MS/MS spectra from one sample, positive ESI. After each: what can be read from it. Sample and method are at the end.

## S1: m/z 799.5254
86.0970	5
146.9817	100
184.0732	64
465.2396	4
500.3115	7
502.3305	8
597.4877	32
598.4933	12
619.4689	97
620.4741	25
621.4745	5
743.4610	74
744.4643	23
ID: Not annotated. Elutes at 8.0 min.

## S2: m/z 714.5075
184.0729	11
239.2367	5	C16H31O+
304.2638	4	C20H34NO+
573.4890	100
574.4916	40
575.4960	7
ID: Ion formula C39H73NO8P+; adduct and structure open. Class: Glycerophospholipids. Estimated probability 1.00. Elutes at 7.8 min.

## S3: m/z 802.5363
86.0968	7	C5H12N+
146.9816	92	C2H5NaO4P+
164.9922	4	C2H7NaO5P+
184.0729	66
185.0745	5
465.2368	4	C23H39NaO6P+
502.3273	5
597.4873	31	C39H65O4+
598.4905	12
599.4963	4
619.4706	82
620.4737	36
621.4781	7
743.4631	65	C41H69NaO8P+
744.4651	28
745.4691	7
784.5880	8
785.5922	4
802.5372	100	C44H78NNaO8P+ (precursor)
ID: [M+Na]+ of PC 36:5, C44H78NO8P. Estimated probability 0.97. Elutes at 8.2 min.

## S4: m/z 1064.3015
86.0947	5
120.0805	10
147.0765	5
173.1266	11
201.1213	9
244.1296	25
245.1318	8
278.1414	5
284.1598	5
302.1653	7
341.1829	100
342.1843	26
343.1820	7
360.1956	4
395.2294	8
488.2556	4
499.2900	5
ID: Unassigned. Elutes at 5.2 min.

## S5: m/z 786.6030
184.0733	81
185.0755	10
186.0775	5
265.2534	5
339.2896	5	C21H39O3+
348.2540	5
599.5029	100
600.5073	47
601.5103	10
786.6023	5	C44H85NO8P+ (precursor)
ID: Fragments are those of a phosphatidylcholine. Mass fits PC 36:2, C44H84NO8P, as [M+H]+. Elutes at 8.8 min.

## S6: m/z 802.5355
86.0975	5
146.9808	83	C2H5NaO4P+
147.9852	4
184.0727	97
185.0753	8
465.2357	4	C23H39NaO6P+
500.3112	8
502.3258	9	C24H50NNaO6P+
597.4912	29
598.4895	11
599.4955	4
619.4679	78
620.4748	38	C35H68NNaO4P+
621.4759	6
743.4631	69	C41H69NaO8P+
744.4651	29
745.4671	5
799.5361	6
802.5363	100	C44H78NNaO8P+ (precursor)
ID: Ion formula C44H78NNaO8P+; adduct and structure open. Class: Glycerophospholipids. Estimated probability 0.94. Elutes at 7.8 min.

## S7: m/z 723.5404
146.9813	12	C2H5NaO4P+
184.0728	100
185.0777	17
186.0766	4
540.4752	38
541.4772	12
664.4669	33	C36H68NNaO6P+
665.4717	16
723.5376	17	C39H77N2NaO6P+ (precursor)
ID: Ion formula C39H77N2NaO6P+; adduct and structure open. Class: Sphingolipids. Estimated probability 0.99. Elutes at 8.9 min.

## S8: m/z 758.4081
169.0957	6
171.1488	5	C9H19N2O+
199.1427	9
217.1327	15	C13H17N2O+
245.1130	100	C10H17N2O5+
246.1163	10
270.1791	8
288.1684	4
296.1604	4
316.1649	8	C17H22N3O3+
367.2343	4	C18H31N4O4+
392.1811	8
486.3073	6	C26H40N5O4+
489.2339	36	C24H33N4O7+
490.2368	13
514.3040	7
560.2709	14	C27H38N5O8+
561.2721	5
758.4091	16	C37H56N7O10+ (precursor)
ID: Ion C37H56N7O10+, likely [M+H]+ of C37H55N7O10; structure open. Class: Carboxylic acids and derivatives. Estimated probability 0.97. Elutes at 3.9 min.
Structure candidates for C37H55N7O10 [M+H]+, most likely first: CC(NC(=O)C(NC(=O)C(N)C(C)C)C(C)C)C(=O)N1CCCC1C(=O)NC(Cc1ccccc1)C(=O)N1CCCC1C(=O)NC(CCC(=O)O)C(=O)O (in silico) (0.12); none of these (0.88)

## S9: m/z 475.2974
251.0459	81	C12H12O4P+
252.0488	14
307.1102	78
308.1123	18
363.1720	100	C20H28O4P+
364.1732	21
419.2301	5
ID: Ion C28H44O4P+, likely [M+H]+ of C28H43O4P; structure open. Class: Organic phosphoric acids and derivatives. Estimated probability 0.90. Elutes at 8.2 min.
Structure candidates for C28H43O4P [M+H]+, most likely first: bis(2,4-ditert-butylphenyl) hydrogen phosphate, CC(C)(C)c1ccc(OP(=O)(O)Oc2ccc(C(C)(C)C)cc2C(C)(C)C)c(C(C)(C)C)c1 (0.30); bis(2,6-ditert-butylphenyl) hydrogen phosphate, CC(C)(C)c1cccc(C(C)(C)C)c1OP(=O)(O)Oc1c(C(C)(C)C)cccc1C(C)(C)C (0.07); CC(C)(C)CC(C)(C)c1ccc(OP(=O)(O)Oc2ccc(C(C)(C)CC(C)(C)C)cc2)cc1 (0.04); bis(3,5-ditert-butylphenyl) hydrogen phosphate, CC(C)(C)c1cc(OP(=O)(O)Oc2cc(C(C)(C)C)cc(C(C)(C)C)c2)cc(C(C)(C)C)c1 (0.03); none of these (0.56)

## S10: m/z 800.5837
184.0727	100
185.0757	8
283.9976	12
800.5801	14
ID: [M+H]+ of PC 36:3;O, C44H82NO9P. Estimated probability 0.92. Elutes at 9.3 min.

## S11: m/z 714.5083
95.0859	5	C7H11+
239.2391	6
304.2623	5	C20H34NO+
313.2726	4	C19H37O3+
573.4893	100
574.4910	47
575.4941	11
ID: phosphatidylethanolamine; PE 34:3; C39H72NO8P; [M+H]+. Elutes at 6.7 min.

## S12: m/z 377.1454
120.0813	4
129.1017	5
172.0874	15	C10H10N3+
190.0984	6
198.0660	6	C11H8N3O+
200.0794	5
216.0760	19
243.0873	100	C12H11N4O2+
244.0896	15
359.1320	7
377.1453	32	C17H21N4O6+ (precursor)
ID: [M+H]+ of C17H20N4O6. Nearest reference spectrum Riboflavin, Cc1cc2nc3c(=O)[nH]c(=O)nc-3n(CC(O)C(O)C(O)CO)c2cc1C; the fit is partial, so an isomer is as likely. Compound class: Organoheterocyclic compounds > Pteridines and derivatives. Elutes at 3.3 min.

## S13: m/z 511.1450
139.0382	11	C7H7O3+
167.0320	5
181.0491	100	C9H9O4+
182.0528	11
195.0290	9	C9H7O5+
223.0594	33	C11H11O5+
224.0627	5
247.0596	4	C13H11O5+
349.0909	13	C17H17O8+
ID: Ion C23H27O13+, likely [M+H]+ of C23H26O13; structure open. Estimated probability 0.99. Elutes at 3.6 min.
Structure candidates for C23H26O13 [M+H]+, most likely first: COc1cc(C(=O)C(=Cc2c(O)cc(O)cc2O)OC2OC(CO)C(O)C(O)C2O)cc(OC)c1O (0.10); none of these (0.90)

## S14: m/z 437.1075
137.0230	100	C7H5O3+
287.0542	5	C15H11O6+
303.0499	39	C15H11O7+
304.0530	5
305.0657	17	C15H13O7+
306.0688	4
ID: Ion C20H21O11+, likely [M+H]+ of C20H20O11; structure open. Estimated probability 0.93. Elutes at 3.1 min.
Structure candidates for C20H20O11 [M+H]+, most likely first: Oc1cc(O)c2c(c1)OC(c1cc(O)c(O)c(O)c1)C(OC1OCC(O)C(O)C1O)=C2 (0.06); O=C1c2ccc(O)cc2OC(c2cc(O)c(O)c(O)c2)C1OC1OCC(O)C(O)C1O (in silico) (0.06); none of these (0.88)

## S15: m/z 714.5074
184.0729	38
239.2378	6
304.2636	6	C20H34NO+
313.2727	5	C19H37O3+
573.4882	100	C37H65O4+
574.4921	44
575.4929	8
ID: Ion formula C39H73NO8P+; adduct and structure open. Class: Glycerophospholipids. Estimated probability 1.00. Elutes at 8.3 min.

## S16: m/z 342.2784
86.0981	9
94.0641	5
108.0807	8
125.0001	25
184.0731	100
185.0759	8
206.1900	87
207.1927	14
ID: No confident match or formula. Elutes at 8.7 min.

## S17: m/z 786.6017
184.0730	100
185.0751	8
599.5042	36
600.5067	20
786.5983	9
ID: Fragments are those of a phosphatidylcholine. Mass fits PC 36:2, C44H84NO8P, as [M+H]+. Elutes at 9.3 min.

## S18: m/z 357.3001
69.0704	16
81.0706	31	C6H9+
83.0850	28	C6H11+
93.0697	26	C7H9+
95.0851	87	C7H11+
97.0643	13	C6H9O+
97.1003	29	C7H13+
107.0852	42	C8H11+
109.1021	56
111.0835	14
121.1005	85	C9H13+
123.1180	16
135.1165	100	C10H15+
136.1201	14
139.1094	21
149.1315	52	C11H17+
151.1501	13
163.1468	20
247.2415	75	C18H31+
265.2522	80	C18H33O+
266.2568	17
339.2881	55	C21H39O3+
ID: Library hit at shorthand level: MG 18:1 | C21H40O4 | [M+H]+. (monoacylglycerol). Elutes at 8.6 min.

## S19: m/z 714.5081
121.0999	5
239.2374	10	C16H31O+
304.2601	6
313.2729	6	C19H37O3+
335.2562	5
437.1939	13
573.4885	100	C37H65O4+
574.4908	51
575.4915	9
ID: Lipid: PE 34:3 (C39H72NO8P, [M+H]+). Elutes at 6.3 min.

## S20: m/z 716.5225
149.1322	4	C11H17+
184.0731	97
185.0766	5
542.4920	9	C36H64NO2+
573.4875	30	C37H65O4+
574.4910	16
575.5031	100	C37H67O4+
576.5080	46
577.5089	8
666.4838	8	C38H69NO6P+
667.4845	4
ID: Ion formula C39H75NO8P+; adduct and structure open. Class: Glycerophospholipids. Estimated probability 1.00. Elutes at 9.3 min.

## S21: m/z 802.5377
146.9812	23	C2H5NaO4P+
184.0729	100
185.0761	5
597.4875	6	C39H65O4+
619.4688	16
620.4722	7
743.4650	13
744.4661	7
784.5867	12
785.5898	6
802.5359	19	C44H78NNaO8P+ (precursor)
ID: Ion formula C44H78NNaO8P+; adduct and structure open. Class: Glycerophospholipids. Estimated probability 0.94. Elutes at 8.7 min.

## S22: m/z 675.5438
184.0723	100
185.0762	8
194.1909	7	C13H24N+
208.2039	17
222.2198	4
350.3438	7
516.5129	33	C35H66NO+
517.5189	11
534.5233	32	C35H68NO2+
535.5310	12
575.5036	5
ID: Ion formula C37H76N2O6P+; adduct and structure open. Estimated probability 0.98. Elutes at 9.2 min.

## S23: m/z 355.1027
117.0329	5	C8H5O+
135.0431	15	C8H7O2+
145.0280	14	C9H5O2+
163.0388	100	C9H7O3+
164.0425	8
ID: C16H18O9, seen as [M+H]+. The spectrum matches Chlorogenic Acid, O=C(C=Cc1ccc(O)c(O)c1)OC1CC(O)(C(=O)O)CC(O)C1O (MSI level 2). The isomer Cryptochlorogenic acid (O=C(C=Cc1ccc(O)c(O)c1)OC1C(O)CC(O)(C(=O)O)CC1O) fits about as well. Compound class: Organic oxygen compounds > Organooxygen compounds. Elutes at 2.1 min.

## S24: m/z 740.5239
121.1007	6	C9H13+
135.1169	5	C10H15+
184.0728	100
261.2214	4	C18H29O+
265.2526	6	C18H33O+
304.2628	6	C20H34NO+
335.2574	5	C21H35O3+
599.5047	99
600.5065	46
601.5099	8
ID: Ion formula C41H75NO8P+; adduct and structure open. Class: Glycerophospholipids. Estimated probability 1.00. Elutes at 8.9 min.

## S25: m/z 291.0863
119.0487	8	C8H7O+
123.0440	60	C7H7O2+
124.0471	5
137.0221	4	C7H5O3+
139.0389	100	C7H7O3+
140.0402	8
143.0486	6	C10H7O+
147.0436	34	C9H7O2+
148.0484	4
161.0574	12
163.0396	6	C9H7O3+
165.0547	8	C9H9O3+
179.0709	6	C10H11O3+
189.0546	5	C11H9O3+
207.0650	15	C11H11O4+
ID: Putatively epicatechin (C15H14O6, [M+H]+): c12cc(O)cc(O)c1CC(O)C(c1ccc(O)c(O)c1)O2 Could also be 3`,4,4`,5,7-Pentahydroxyflavan (Oc1cc(O)c2c(c1)OC(c1ccc(O)c(O)c1)CC2O). (Phenylpropanoids and polyketides / Flavonoids). Elutes at 3.1 min.

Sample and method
Source given for the study: food metagenome
Instrument: maXis
Study design: Food and beverage samples from Italy, including plants, insects, dairy and processed foods, were profiled by untargeted LC-MS/MS after ethanol-water extraction. The design is a survey of many food types, with no treatment groups.
Food source: complex
Method: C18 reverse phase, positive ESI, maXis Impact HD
Extract: ethanol-water (19:1)
Material: low-fat blueberry yogurt
Study: GFOP - Food - Italy - Italy plate2
Repository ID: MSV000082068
